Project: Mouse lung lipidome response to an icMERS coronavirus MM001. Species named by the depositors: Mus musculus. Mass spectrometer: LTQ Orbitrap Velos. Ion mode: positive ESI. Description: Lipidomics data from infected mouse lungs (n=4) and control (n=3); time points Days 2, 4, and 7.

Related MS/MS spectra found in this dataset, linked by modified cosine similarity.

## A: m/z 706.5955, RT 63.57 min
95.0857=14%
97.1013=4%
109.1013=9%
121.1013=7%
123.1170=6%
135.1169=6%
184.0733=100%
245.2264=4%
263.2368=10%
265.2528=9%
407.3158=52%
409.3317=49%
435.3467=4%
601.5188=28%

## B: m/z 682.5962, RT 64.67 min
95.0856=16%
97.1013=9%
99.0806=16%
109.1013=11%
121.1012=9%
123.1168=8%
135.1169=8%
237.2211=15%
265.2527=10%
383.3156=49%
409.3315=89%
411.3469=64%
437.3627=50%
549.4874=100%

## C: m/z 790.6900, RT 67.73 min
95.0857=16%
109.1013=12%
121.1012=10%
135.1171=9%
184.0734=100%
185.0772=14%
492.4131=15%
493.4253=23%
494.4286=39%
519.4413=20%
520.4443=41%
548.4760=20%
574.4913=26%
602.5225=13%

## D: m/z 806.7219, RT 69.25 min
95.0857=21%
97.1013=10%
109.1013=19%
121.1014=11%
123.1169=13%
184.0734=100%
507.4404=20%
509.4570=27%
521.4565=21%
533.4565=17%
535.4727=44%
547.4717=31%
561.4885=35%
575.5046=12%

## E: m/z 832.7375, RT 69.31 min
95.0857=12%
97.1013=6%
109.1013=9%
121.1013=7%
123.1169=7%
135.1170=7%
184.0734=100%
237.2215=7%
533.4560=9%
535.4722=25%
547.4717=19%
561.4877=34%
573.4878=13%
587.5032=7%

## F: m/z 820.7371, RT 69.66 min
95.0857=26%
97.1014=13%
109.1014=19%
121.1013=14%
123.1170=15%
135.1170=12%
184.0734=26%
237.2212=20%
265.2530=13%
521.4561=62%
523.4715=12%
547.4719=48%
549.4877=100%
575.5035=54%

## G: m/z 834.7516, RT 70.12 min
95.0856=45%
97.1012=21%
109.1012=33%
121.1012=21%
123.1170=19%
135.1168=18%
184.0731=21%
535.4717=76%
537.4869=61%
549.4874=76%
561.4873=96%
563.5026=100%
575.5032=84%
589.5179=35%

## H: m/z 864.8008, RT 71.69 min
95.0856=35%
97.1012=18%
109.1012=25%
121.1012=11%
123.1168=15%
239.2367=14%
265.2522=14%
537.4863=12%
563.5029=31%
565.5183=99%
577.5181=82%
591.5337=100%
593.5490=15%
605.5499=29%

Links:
A to E: +126.1420, +C9H18
D to E: +26.0156, +C2H2
C to E: +42.0475, +C3H6
D to G: +28.0297, +C2H4
F to G: +14.0146, +CH2
G to H: +30.0492, +C2H6
B to G: +152.1555, +C11H20

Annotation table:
A: Level 3: TG 40:3 | C43H76O6 | [M+NH4]+.
E: Fragment formulas: 573.4878 C37H65O4+, 561.4877 C36H65O4+, 547.4717 C35H63O4+, 535.4722 C34H63O4+. Level 3: TG 49:3 | C52H94O6 | [M+NH4]+.
D: triacylglycerol; TG 47:2; C50H92O6; [M+NH4]+.
C: triacylglycerol; TG 46:3; C49H88O6; [M+NH4]+.
G: Level 3: TG 49:2 | C52H96O6 | [M+NH4]+.
F: Main product ions: 549.4877 C35H65O4+, 521.4561 C33H61O4+. Level 3: TG 48:2 | C51H94O6 | [M+NH4]+.
H: Level 3: TG 51:1 | C54H102O6 | [M+NH4]+.
B: [M+NH4]+ of TG 38:1, C41H76O6 (rule-based lipid annotation).
